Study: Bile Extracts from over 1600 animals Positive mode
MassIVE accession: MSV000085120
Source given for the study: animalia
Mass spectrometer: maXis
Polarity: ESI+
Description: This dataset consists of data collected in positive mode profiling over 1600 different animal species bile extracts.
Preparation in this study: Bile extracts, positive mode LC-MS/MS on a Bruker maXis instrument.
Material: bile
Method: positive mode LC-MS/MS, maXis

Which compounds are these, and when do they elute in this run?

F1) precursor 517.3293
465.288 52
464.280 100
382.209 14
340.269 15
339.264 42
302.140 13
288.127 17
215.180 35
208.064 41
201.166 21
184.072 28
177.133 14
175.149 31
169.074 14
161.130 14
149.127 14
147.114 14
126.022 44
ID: Formula C26H45NO6S, ion [M+NH4]+. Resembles Taurochenodeoxycholic acid (CC(CCC(=O)NCCS(=O)(=O)O)C1CCC2C3C(O)CC4CC(O)CCC4(C)C3CCC12C) but not peak for peak; possibly an isomer. Retention time: 5.6 min.

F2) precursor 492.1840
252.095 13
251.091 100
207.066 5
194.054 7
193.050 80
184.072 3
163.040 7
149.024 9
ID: Peaks explained: 251.091 C13H15O5+, 193.050 C10H9O4+, 163.040 C9H7O3+, 149.024 C8H5O3+. Ion C24H30NO10+, likely [M+NH4]+ of C24H26O10; structure open. Retention time: 5.2 min.

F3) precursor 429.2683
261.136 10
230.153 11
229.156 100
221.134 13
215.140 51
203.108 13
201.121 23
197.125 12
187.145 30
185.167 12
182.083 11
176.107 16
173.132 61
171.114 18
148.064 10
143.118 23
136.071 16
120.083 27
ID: The ion is C20H37N4O6+. Retention time: 2.8 min.

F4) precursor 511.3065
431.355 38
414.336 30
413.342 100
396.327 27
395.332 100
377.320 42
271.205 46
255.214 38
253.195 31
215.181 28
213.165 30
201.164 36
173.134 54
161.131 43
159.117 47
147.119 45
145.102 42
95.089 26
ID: Main product ions: 413.342 C28H45O2+, 395.332 C25H47OS+, 173.134 C10H21S+, 159.117 C12H15+. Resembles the [M+H-2H2O]+ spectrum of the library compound (CC(CCC(CCO)OS(=O)(=O)O)C1CCC2C3C(O)CC4CC(O)CCC4(C)C3CC(O)C12C, m/z 483.2775); the precursor differs by +C2H4. Ion formula C28H47O6S+. The formula is firmer than the structure. Retention time: 5.1 min.

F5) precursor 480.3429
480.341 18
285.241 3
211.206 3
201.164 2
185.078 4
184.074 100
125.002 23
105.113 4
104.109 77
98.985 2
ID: Ion C24H51NO6P+, likely [M+H]+ of C24H50NO6P; structure open. Retention time: 5.8 min.

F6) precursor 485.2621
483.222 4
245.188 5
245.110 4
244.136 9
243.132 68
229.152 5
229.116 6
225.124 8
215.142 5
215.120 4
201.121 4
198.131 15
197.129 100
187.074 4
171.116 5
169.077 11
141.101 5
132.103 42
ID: The ion is C22H37N4O8+. Retention time: 2.5 min.

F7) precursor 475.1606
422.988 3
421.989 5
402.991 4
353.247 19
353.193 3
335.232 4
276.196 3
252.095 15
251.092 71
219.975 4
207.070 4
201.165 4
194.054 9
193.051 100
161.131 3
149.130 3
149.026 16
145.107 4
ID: The ion is C24H27O10+. This ion alone may not settle the call. Retention time: 5.2 min.

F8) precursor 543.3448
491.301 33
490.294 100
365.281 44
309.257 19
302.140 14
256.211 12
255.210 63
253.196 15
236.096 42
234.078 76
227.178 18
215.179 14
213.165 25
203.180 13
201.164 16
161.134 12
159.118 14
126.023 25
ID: Ion C28H51N2O6S+, likely [M+NH4]+ of C28H47NO6S; structure open. Retention time: 5.0 min.
Chance of each structure for C28H47NO6S [M+NH4]+: 0.14 CC(C=CC(C)C1CCC2C3C(O)CC4CC(O)CCC4(C)C3CCC12C)C(=O)NCCS(=O)(=O)O (in silico); 0.06 CC(CCC=CC(=O)NCCS(=O)(=O)O)C1CCC2C3C(O)CC4CC(O)CCC4(C)C3CCC12C; 0.80 other

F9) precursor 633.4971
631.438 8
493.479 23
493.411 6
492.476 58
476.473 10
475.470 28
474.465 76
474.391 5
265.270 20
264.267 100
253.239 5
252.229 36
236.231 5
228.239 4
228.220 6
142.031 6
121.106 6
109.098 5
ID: Ion C34H70N2O6P+, likely [M+H]+ of C34H69N2O6P; structure open. Retention time: 7.8 min.

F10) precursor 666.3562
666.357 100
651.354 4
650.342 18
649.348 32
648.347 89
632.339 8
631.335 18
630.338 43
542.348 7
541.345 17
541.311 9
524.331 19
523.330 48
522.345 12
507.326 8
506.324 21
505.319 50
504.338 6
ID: Assigned ions: 648.347 C35H44F2N7O3+, 631.335 C35H44FN6O4+, 630.338 C35H42F2N7O2+. Formula only (level 4): C35H45F2N7O4, [M+H]+. Retention time: 4.8 min.
